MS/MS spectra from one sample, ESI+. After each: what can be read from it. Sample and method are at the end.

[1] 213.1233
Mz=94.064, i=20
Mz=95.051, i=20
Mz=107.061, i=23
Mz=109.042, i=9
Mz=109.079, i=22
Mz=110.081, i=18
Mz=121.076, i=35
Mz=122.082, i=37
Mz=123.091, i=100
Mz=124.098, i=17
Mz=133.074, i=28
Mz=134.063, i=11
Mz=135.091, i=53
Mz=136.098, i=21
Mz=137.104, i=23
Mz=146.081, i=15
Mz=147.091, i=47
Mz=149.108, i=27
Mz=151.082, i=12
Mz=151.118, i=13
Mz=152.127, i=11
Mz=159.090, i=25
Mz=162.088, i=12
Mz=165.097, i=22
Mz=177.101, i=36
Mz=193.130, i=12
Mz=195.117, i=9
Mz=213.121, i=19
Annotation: Likely formula C10H16N2O3 ([M+H]+, ion C10H17N2O3+). RT 147 s.
Candidates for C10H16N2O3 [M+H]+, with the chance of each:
- 4-(5,6-dimethylpyrazin-2-yl)butane-1,2,3-triol, Cc1ncc(CC(O)C(O)CO)nc1C (13%)
- Cc1cnc(C)c(CC(O)C(O)CO)n1 (in silico) (6%)
- Cc1cnc(CC(O)C(O)CO)c(C)n1 (in silico) (3%)
- none of these (78%)
Peaks:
- 94.064 C6H8N+
- 107.061 C6H7N2+
- 121.076 C7H9N2+
- 123.091 C7H11N2+
- 146.081 C6H12NO3+
- 149.108 C9H13N2+
- 159.090 C10H11N2+
- 177.101 C10H13N2O+
- 213.121 C10H17N2O3+ (precursor)

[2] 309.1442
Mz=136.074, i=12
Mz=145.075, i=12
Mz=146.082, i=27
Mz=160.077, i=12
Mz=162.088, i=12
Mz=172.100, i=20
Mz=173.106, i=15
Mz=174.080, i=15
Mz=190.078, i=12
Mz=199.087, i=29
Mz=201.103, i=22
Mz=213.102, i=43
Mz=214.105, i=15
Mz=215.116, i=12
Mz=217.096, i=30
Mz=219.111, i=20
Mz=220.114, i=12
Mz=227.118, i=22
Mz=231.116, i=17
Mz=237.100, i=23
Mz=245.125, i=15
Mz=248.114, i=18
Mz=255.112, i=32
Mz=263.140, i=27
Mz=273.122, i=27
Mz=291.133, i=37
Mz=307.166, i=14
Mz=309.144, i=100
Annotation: Likely formula C15H20N2O5 ([M+H]+, ion C15H21N2O5+). RT 163 s.
Peaks:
- 145.075 C9H9N2+
- 146.082 C6H12NO3+
- 172.100 C11H12N2+•
- 173.106 C11H13N2+
- 174.080 C10H10N2O+•
- 199.087 C12H11N2O+
- 201.103 C12H13N2O+
- 213.102 C13H13N2O+
- 217.096 C12H13N2O2+
- 227.118 C14H15N2O+
- 237.100 C12H15NO4+•
- 248.114 C13H16N2O3+•
- 255.112 C15H15N2O2+
- 263.140 C14H19N2O3+
- 273.122 C15H17N2O3+
- 291.133 C15H19N2O4+
- 309.144 C15H21N2O5+ (precursor)

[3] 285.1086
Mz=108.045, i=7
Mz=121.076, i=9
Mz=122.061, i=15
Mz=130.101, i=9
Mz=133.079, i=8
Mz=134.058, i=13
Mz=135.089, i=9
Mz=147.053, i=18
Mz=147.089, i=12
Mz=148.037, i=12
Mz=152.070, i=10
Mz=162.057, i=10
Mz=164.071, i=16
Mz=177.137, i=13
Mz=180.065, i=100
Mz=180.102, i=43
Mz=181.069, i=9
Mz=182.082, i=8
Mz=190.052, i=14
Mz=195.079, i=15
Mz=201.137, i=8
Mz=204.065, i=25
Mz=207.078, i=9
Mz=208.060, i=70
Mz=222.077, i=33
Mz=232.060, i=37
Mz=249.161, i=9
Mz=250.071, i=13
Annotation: The ion is C12H17N2O6+. RT 164 s.
Peaks:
- 108.045 C6H6NO+
- 121.076 C7H9N2+
- 152.070 C8H10NO2+
- 164.071 C9H10NO2+
- 180.065 C9H10NO3+
- 180.102 C10H14NO2+
- 182.082 C9H12NO3+
- 204.065 C11H10NO3+
- 208.060 C10H10NO4+
- 222.077 C11H12NO4+
- 232.060 C12H10NO4+
- 250.071 C12H12NO5+

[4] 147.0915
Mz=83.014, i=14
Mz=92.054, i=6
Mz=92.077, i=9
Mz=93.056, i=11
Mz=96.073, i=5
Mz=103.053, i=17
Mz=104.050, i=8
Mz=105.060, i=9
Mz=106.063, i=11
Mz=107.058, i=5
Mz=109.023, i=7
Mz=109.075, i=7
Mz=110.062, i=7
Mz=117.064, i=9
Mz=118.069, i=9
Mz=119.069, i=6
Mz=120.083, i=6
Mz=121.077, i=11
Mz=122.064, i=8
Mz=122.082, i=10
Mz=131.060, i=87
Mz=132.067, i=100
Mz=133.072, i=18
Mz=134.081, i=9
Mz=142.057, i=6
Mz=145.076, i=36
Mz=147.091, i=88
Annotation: The ion is C9H11N2+. Possibly formed in the source. RT 170 s.
Peaks:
- 104.050 C7H6N+
- 109.075 C6H9N2+
- 121.077 C7H9N2+
- 131.060 C8H7N2+
- 132.067 C8H8N2+•

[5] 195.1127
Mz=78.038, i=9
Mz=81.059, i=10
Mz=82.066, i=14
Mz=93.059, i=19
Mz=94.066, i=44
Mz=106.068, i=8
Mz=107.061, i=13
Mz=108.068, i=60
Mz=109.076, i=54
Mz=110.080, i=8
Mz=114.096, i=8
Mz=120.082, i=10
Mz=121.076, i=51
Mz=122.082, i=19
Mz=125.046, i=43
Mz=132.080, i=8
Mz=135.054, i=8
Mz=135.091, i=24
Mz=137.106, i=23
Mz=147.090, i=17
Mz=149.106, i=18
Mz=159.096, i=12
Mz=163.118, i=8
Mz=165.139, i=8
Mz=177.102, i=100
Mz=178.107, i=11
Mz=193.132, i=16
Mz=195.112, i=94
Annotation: The ion is C10H15N2O2+. Likely class: Carboxylic acids and derivatives. RT 175 s.
Peaks:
- 82.066 C5H8N+
- 94.066 C6H8N+
- 107.061 C6H7N2+
- 108.068 C6H8N2+•
- 109.076 C6H9N2+
- 120.082 C8H10N+
- 121.076 C7H9N2+
- 125.046 C6H7NO2+•
- 132.080 C9H10N+
- 135.054 C7H7N2O+
- 137.106 C8H13N2+
- 177.102 C10H13N2O+
- 195.112 C10H15N2O2+ (precursor)

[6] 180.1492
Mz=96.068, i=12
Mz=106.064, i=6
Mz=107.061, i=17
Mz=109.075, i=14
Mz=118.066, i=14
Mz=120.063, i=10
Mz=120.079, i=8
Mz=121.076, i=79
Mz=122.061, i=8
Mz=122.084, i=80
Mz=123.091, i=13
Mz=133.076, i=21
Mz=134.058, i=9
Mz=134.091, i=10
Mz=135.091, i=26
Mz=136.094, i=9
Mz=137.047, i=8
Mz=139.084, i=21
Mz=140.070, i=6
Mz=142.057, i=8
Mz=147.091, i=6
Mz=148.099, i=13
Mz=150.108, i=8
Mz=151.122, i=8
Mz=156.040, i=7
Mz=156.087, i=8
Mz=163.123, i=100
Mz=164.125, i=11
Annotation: Likely formula C10H17N3 ([M+H]+, ion C10H18N3+). RT 179 s.
Peaks:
- 106.064 C7H8N+
- 107.061 C6H7N2+
- 109.075 C6H9N2+
- 121.076 C7H9N2+
- 122.084 C7H10N2+•
- 123.091 C7H11N2+
- 148.099 C9H12N2+•
- 151.122 C9H15N2+
- 163.123 C10H15N2+

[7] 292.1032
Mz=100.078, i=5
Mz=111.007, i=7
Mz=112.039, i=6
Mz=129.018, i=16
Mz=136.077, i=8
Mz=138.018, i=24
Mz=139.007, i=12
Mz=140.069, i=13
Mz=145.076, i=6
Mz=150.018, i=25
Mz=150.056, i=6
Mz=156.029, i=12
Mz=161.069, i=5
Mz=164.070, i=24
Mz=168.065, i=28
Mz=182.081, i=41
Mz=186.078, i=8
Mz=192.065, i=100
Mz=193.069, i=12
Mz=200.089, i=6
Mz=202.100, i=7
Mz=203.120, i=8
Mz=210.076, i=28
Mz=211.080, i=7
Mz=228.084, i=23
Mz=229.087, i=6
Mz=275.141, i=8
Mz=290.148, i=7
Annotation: Likely formula C11H17NO8 ([M+H]+, ion C11H18NO8+). Likely class: Carboxylic acids and derivatives. RT 184 s.
Candidates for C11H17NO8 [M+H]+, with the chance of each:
- CC(C)C(NC(=O)CC(O)(CC(=O)O)C(=O)O)C(=O)O (in silico) (10%)
- CC(C)C(NC(=O)C(O)(CC(=O)O)CC(=O)O)C(=O)O (in silico) (8%)
- none of these (82%)
Peaks:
- 111.007 C5H3O3+
- 112.039 C5H6NO2+
- 129.018 C5H5O4+
- 138.018 C6H4NO3+
- 150.018 C7H4NO3+
- 150.056 C8H8NO2+
- 156.029 C6H6NO4+
- 164.070 C9H10NO2+
- 168.065 C8H10NO3+
- 182.081 C9H12NO3+
- 192.065 C10H10NO3+
- 210.076 C10H12NO4+

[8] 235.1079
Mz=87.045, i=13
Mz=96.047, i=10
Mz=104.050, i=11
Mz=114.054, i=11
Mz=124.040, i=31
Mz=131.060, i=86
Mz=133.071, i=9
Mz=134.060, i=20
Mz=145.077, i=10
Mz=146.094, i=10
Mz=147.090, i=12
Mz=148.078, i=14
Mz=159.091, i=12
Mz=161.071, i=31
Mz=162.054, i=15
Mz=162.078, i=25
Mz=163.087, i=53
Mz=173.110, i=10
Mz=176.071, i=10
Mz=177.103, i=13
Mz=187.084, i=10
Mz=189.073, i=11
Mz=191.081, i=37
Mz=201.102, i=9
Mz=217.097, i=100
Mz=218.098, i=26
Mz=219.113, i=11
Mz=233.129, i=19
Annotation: Likely formula C12H14N2O3 ([M+H]+, ion C12H15N2O3+). RT 193 s.
Peaks:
- 87.045 C4H7O2+
- 104.050 C7H6N+
- 114.054 C5H8NO2+
- 124.040 C6H6NO2+
- 131.060 C8H7N2+
- 134.060 C8H8NO+
- 145.077 C9H9N2+
- 159.091 C10H11N2+
- 161.071 C9H9N2O+
- 162.054 C9H8NO2+
- 162.078 C9H10N2O+•
- 163.087 C9H11N2O+
- 176.071 C10H10NO2+
- 177.103 C10H13N2O+
- 191.081 C10H11N2O2+
- 217.097 C12H13N2O2+

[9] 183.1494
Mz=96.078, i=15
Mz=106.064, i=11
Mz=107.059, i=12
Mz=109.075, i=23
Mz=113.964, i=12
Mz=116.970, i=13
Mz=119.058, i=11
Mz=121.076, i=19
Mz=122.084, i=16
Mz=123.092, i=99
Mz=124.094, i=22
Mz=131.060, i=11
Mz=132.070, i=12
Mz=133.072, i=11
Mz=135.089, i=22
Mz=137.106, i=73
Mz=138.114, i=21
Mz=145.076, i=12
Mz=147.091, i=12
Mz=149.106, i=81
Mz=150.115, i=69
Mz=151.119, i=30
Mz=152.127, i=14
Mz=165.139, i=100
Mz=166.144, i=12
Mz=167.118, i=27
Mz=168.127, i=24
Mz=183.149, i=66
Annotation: Likely formula C10H18N2O ([M+H]+, ion C10H19N2O+). Likely class: Azoles. RT 197 s.
Peaks:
- 106.064 C7H8N+
- 109.075 C6H9N2+
- 121.076 C7H9N2+
- 122.084 C7H10N2+•
- 123.092 C7H11N2+
- 137.106 C8H13N2+
- 149.106 C9H13N2+
- 150.115 C9H14N2+•
- 165.139 C10H17N2+
- 167.118 C9H15N2O+
- 183.149 C10H19N2O+ (precursor)

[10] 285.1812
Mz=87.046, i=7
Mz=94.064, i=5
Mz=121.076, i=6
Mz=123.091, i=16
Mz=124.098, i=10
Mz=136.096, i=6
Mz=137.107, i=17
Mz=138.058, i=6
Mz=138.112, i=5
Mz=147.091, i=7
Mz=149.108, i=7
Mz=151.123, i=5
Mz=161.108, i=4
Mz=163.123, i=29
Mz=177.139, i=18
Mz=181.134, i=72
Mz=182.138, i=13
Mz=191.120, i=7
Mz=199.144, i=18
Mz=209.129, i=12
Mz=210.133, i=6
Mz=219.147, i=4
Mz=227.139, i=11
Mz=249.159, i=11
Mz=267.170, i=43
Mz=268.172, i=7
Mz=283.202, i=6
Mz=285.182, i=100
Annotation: The ion is C14H25N2O4+. RT 198 s.
Peaks:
- 94.064 C6H8N+
- 121.076 C7H9N2+
- 123.091 C7H11N2+
- 136.096 C5H14NO3+
- 137.107 C8H13N2+
- 149.108 C9H13N2+
- 151.123 C9H15N2+
- 163.123 C10H15N2+
- 177.139 C11H17N2+
- 181.134 C10H17N2O+
- 199.144 C10H19N2O2+
- 209.129 C11H17N2O2+
- 219.147 C13H19N2O+
- 227.139 C11H19N2O3+
- 249.159 C14H21N2O2+
- 267.170 C14H23N2O3+
- 285.182 C14H25N2O4+ (precursor)

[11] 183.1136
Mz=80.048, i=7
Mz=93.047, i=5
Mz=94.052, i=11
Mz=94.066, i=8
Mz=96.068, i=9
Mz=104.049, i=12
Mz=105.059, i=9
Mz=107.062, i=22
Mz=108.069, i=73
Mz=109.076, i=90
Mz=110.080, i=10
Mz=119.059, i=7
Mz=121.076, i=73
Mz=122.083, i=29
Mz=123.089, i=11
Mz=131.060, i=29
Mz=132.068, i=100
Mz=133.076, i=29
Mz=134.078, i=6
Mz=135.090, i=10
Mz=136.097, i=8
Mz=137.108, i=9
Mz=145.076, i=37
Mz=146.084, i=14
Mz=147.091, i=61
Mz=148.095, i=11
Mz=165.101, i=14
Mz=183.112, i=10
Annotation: Likely formula C9H14N2O2 ([M+H]+, ion C9H15N2O2+). Likely class: Diazines. RT 209 s.
Peaks:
- 94.052 C5H6N2+•
- 94.066 C6H8N+
- 104.049 C7H6N+
- 108.069 C6H8N2+•
- 109.076 C6H9N2+
- 119.059 C7H7N2+
- 121.076 C7H9N2+
- 122.083 C7H10N2+•
- 131.060 C8H7N2+
- 132.068 C8H8N2+•
- 133.076 C8H9N2+
- 137.108 C8H13N2+
- 146.084 C9H10N2+•
- 165.101 C9H13N2O+
- 183.112 C9H15N2O2+ (precursor)

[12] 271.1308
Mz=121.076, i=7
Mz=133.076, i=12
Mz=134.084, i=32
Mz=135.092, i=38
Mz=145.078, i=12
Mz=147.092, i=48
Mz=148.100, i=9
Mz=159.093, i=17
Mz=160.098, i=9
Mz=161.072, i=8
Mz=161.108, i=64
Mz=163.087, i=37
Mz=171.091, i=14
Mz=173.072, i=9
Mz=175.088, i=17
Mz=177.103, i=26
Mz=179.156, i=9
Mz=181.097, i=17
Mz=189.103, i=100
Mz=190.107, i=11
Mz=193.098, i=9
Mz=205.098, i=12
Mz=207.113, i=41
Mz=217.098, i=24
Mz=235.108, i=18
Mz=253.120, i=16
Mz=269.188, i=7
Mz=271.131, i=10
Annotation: Likely formula C12H18N2O5 ([M+H]+, ion C12H19N2O5+). RT 220 s.
Peaks:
- 121.076 C7H9N2+
- 133.076 C8H9N2+
- 134.084 C8H10N2+•
- 159.093 C10H11N2+
- 161.108 C10H13N2+
- 163.087 C9H11N2O+
- 171.091 C11H11N2+
- 173.072 C10H9N2O+
- 177.103 C10H13N2O+
- 181.097 C9H13N2O2+
- 189.103 C11H13N2O+
- 193.098 C10H13N2O2+
- 205.098 C11H13N2O2+
- 207.113 C11H15N2O2+
- 217.098 C12H13N2O2+
- 235.108 C12H15N2O3+
- 271.131 C12H19N2O5+ (precursor)

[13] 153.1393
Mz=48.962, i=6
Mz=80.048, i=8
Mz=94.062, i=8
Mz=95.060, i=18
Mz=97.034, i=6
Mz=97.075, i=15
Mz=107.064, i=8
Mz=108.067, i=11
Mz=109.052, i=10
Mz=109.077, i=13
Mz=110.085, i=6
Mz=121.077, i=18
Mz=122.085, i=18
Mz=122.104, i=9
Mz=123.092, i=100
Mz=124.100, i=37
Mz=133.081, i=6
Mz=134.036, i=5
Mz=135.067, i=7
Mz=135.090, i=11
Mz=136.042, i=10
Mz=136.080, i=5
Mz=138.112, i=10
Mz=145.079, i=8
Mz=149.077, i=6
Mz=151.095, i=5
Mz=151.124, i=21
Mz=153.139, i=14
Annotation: The ion is C9H17N2+. RT 222 s.
Peaks:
- 95.060 C5H7N2+
- 97.075 C5H9N2+
- 123.092 C7H11N2+
- 153.139 C9H17N2+ (precursor)

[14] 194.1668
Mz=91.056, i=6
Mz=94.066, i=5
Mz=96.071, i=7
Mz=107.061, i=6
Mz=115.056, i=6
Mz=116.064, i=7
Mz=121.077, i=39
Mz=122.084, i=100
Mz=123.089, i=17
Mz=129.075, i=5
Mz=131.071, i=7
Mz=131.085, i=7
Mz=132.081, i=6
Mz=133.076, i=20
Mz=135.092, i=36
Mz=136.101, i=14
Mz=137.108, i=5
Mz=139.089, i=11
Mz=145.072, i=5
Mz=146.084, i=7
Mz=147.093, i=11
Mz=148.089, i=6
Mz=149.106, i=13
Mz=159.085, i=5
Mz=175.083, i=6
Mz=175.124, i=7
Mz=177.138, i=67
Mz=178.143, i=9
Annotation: Likely formula C11H19N3 ([M+H]+, ion C11H20N3+). RT 233 s.
Peaks:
- 94.066 C6H8N+
- 107.061 C6H7N2+
- 121.077 C7H9N2+
- 122.084 C7H10N2+•
- 137.108 C8H13N2+
- 149.106 C9H13N2+
- 177.138 C11H17N2+

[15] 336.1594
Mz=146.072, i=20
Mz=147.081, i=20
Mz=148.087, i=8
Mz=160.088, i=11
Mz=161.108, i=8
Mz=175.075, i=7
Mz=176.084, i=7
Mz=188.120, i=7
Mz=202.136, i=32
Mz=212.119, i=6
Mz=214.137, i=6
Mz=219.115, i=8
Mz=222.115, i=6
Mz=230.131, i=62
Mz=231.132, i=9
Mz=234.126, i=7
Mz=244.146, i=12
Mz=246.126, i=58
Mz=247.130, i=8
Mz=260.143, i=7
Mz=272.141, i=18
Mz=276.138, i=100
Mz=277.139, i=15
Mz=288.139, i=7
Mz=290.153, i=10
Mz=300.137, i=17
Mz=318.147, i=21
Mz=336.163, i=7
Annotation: Level 4: C21H21NO3 | [M+H]+. RT 249 s.
Peaks:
- 146.072 C10H10O+•
- 160.088 C11H12O+•
- 175.075 C11H11O2+
- 202.136 C14H18O+•
- 219.115 C17H15+
- 230.131 C15H18O2+•
- 234.126 C17H16N+
- 246.126 C18H16N+
- 260.143 C19H18N+
- 276.138 C19H18NO+
- 288.139 C20H18NO+
- 290.153 C20H20NO+
- 300.137 C21H18NO+
- 318.147 C21H20NO2+
- 336.163 C21H22NO3+ (precursor)

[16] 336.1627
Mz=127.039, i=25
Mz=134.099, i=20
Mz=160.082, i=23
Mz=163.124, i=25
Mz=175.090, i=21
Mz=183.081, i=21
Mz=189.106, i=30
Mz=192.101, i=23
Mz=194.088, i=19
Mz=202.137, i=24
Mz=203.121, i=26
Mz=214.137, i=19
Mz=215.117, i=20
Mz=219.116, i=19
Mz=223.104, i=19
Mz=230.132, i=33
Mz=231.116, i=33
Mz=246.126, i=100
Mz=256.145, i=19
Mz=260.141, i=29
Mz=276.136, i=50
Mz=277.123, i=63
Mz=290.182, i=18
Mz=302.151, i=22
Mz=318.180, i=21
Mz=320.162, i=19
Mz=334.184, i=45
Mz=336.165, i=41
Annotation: No confident match or formula. RT 251 s.

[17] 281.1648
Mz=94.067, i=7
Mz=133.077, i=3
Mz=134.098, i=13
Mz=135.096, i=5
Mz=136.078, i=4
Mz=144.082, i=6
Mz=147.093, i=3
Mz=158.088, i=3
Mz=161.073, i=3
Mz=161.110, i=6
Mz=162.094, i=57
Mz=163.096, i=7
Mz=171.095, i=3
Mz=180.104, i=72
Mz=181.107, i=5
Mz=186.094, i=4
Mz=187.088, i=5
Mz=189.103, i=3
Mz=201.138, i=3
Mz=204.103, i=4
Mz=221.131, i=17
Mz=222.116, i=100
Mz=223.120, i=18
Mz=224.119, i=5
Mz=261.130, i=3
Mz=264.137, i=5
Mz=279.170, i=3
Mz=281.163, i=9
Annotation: No confident match or formula. RT 260 s.

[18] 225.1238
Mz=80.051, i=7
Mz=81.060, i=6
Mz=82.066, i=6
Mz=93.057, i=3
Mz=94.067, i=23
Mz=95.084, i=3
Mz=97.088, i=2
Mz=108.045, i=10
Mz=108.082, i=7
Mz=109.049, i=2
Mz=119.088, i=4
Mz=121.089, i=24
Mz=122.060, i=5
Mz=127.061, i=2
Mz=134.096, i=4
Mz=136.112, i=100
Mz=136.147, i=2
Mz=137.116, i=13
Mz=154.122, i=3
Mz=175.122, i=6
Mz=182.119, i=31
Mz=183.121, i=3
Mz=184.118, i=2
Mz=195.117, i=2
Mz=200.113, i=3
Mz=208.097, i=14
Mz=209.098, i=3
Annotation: Likely formula C11H16N2O3 ([M+H]+, ion C11H17N2O3+). RT 310 s.
Peaks:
- 82.066 C5H8N+
- 108.045 C6H6NO+
- 108.082 C7H10N+
- 121.089 C8H11N+•
- 122.060 C7H8NO+
- 134.096 C9H12N+
- 136.112 C9H14N+
- 208.097 C11H14NO3+

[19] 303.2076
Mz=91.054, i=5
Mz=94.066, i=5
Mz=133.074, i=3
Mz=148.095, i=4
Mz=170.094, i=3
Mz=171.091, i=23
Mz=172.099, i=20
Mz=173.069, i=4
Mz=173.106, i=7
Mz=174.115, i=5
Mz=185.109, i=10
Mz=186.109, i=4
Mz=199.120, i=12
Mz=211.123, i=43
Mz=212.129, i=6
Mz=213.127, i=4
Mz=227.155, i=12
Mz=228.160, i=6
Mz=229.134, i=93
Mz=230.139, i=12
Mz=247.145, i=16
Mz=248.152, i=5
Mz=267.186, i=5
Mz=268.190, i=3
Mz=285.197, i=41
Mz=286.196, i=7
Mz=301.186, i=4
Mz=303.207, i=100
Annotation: Likely formula C18H26N2O2 ([M+H]+, ion C18H27N2O2+). RT 313 s.
Peaks:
- 91.054 C7H7+
- 94.066 C6H8N+
- 171.091 C11H11N2+
- 172.099 C11H12N2+•
- 227.155 C15H19N2+
- 229.134 C14H17N2O+
- 247.145 C14H19N2O2+
- 267.186 C18H23N2+
- 285.197 C18H25N2O+
- 303.207 C18H27N2O2+ (precursor)

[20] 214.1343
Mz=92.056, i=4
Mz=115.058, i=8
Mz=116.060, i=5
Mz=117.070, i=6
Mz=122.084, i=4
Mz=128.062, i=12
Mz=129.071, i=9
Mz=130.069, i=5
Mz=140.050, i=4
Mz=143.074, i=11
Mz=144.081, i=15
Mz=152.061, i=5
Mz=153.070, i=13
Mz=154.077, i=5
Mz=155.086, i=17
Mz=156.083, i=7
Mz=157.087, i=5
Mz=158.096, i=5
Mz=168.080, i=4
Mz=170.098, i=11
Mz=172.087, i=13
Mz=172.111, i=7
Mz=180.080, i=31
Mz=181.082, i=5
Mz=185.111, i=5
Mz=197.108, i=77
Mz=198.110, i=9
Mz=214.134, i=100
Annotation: Likely formula C13H15N3 ([M+H]+, ion C13H16N3+). RT 316 s.
Peaks:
- 117.070 C9H9+
- 128.062 C10H8+•
- 129.071 C10H9+
- 140.050 C10H6N+
- 144.081 C10H10N+
- 153.070 C12H9+
- 155.086 C12H11+
- 158.096 C11H12N+
- 168.080 C12H10N+
- 172.087 C10H10N3+
- 172.111 C12H14N+
- 197.108 C13H13N2+

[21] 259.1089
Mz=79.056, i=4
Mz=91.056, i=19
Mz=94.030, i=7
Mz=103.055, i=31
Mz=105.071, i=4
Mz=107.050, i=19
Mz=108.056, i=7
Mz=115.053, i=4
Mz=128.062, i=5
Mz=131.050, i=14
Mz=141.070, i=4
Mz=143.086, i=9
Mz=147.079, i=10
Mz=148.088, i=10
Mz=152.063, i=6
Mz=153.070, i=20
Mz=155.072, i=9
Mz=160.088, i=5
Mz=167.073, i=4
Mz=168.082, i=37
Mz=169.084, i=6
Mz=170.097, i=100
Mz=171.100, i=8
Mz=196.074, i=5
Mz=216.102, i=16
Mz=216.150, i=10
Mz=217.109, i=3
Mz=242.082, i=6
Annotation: Likely formula C14H14N2O3 ([M+H]+, ion C14H15N2O3+). RT 322 s.
Candidates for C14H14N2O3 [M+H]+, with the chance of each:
- NC(=O)c1cccn1C(Cc1ccccc1)C(=O)O (in silico) (9%)
- NC(=O)c1ccn(C(Cc2ccccc2)C(=O)O)c1 (in silico) (8%)
- none of these (83%)
Peaks:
- 103.055 C8H7+
- 105.071 C8H9+
- 107.050 C7H7O+
- 131.050 C9H7O+
- 143.086 C11H11+
- 148.088 C10H12O+•
- 153.070 C12H9+
- 168.082 C12H10N+
- 170.097 C12H12N+
- 196.074 C13H10NO+
- 216.102 C13H14NO2+
- 242.082 C14H12NO3+

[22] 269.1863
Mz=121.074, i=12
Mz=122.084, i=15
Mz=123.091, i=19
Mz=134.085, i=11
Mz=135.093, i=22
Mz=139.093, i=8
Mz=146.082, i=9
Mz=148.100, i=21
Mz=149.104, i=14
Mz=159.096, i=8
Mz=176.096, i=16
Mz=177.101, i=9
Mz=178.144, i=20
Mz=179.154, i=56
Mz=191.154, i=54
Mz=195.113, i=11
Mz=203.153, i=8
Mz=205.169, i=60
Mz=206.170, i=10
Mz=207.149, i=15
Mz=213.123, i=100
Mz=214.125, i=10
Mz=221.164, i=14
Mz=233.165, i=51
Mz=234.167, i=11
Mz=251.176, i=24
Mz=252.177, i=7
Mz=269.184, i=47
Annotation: Likely formula C14H24N2O3 ([M+H]+, ion C14H25N2O3+). Likely class: Diazines. RT 332 s.
Peaks:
- 122.084 C7H10N2+•
- 123.091 C7H11N2+
- 148.100 C9H12N2+•
- 178.144 C8H20NO3+
- 179.154 C11H19N2+
- 191.154 C12H19N2+
- 195.113 C10H15N2O2+
- 203.153 C13H19N2+
- 205.169 C13H21N2+
- 207.149 C12H19N2O+
- 213.123 C10H17N2O3+
- 221.164 C13H21N2O+
- 233.165 C14H21N2O+
- 251.176 C14H23N2O2+
- 269.184 C14H25N2O3+ (precursor)

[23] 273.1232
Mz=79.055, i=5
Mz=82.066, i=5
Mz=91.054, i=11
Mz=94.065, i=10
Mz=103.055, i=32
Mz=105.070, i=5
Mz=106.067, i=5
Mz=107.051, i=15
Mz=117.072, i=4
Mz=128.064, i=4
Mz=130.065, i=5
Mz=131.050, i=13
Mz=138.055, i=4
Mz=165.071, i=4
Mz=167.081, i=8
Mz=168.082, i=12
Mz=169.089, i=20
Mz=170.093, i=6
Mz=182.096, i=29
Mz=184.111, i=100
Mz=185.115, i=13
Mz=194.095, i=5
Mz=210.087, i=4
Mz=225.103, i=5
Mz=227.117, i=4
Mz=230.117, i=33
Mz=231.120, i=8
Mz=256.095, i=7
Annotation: Likely formula C15H16N2O3 ([M+H]+, ion C15H17N2O3+). RT 347 s.
Peaks:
- 79.055 C6H7+
- 82.066 C5H8N+
- 91.054 C7H7+
- 94.065 C6H8N+
- 103.055 C8H7+
- 105.070 C8H9+
- 130.065 C9H8N+
- 131.050 C9H7O+
- 138.055 C7H8NO2+
- 167.081 C8H11N2O2+
- 169.089 C12H11N+•
- 182.096 C13H12N+
- 184.111 C13H14N+
- 194.095 C14H12N+
- 225.103 C14H13N2O+
- 227.117 C14H15N2O+
- 230.117 C14H16NO2+
- 256.095 C15H14NO3+

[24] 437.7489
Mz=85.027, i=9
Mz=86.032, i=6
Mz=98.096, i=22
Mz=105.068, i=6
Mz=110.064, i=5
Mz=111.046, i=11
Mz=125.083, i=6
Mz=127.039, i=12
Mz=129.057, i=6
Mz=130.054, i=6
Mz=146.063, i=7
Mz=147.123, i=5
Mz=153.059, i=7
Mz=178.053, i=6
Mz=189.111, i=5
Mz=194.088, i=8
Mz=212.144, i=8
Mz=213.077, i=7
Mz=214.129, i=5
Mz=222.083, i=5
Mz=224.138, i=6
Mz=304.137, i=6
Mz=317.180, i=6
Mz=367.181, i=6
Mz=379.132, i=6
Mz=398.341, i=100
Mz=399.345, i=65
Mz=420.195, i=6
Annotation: Unknown. RT 352 s.

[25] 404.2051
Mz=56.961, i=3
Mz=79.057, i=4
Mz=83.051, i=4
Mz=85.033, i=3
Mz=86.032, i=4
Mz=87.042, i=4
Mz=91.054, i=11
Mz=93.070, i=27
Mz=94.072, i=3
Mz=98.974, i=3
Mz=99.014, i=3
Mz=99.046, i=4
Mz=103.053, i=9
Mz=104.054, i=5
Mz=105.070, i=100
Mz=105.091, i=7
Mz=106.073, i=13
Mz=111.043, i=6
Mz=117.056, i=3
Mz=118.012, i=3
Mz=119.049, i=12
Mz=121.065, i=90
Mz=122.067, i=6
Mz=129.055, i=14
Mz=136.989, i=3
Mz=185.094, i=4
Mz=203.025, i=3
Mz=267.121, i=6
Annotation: Likely formula C22H26O6 ([M+NH4]+, ion C22H30NO6+). RT 443 s.
Candidates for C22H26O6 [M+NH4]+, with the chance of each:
- Cc1ccc(C2OC3COC(c4ccc(C)cc4)OC3C(C(O)CO)O2)cc1 (46%)
- Cc1ccc(C2OCC(C(O)C(O)C3COC(c4ccc(C)cc4)O3)O2)cc1 (8%)
- Cc1ccccc1C1OC2COC(c3ccccc3C)OC2C(C(O)CO)O1 (5%)
- Cc1ccc(C2OCC(C3OC(c4ccc(C)cc4)OC3C(O)CO)O2)cc1 (5%)
- none of these (36%)
Peaks:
- 91.054 C7H7+
- 93.070 C7H9+
- 105.070 C8H9+
- 105.091 C5H13O2+
- 111.043 C6H7O2+
- 119.049 C8H7O+
- 121.065 C8H9O+
- 129.055 C6H9O3+
- 267.121 C14H19O5+

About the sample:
Source: Solanum tuberosum
Instrument: maXis Impact
Method: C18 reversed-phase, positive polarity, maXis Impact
Strain: Russet Burbank
Material: potato tuber
Treatment: Chips
Flesh color: White
Title: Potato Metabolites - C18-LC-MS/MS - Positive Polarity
Keywords: Potato metabolites
Accession: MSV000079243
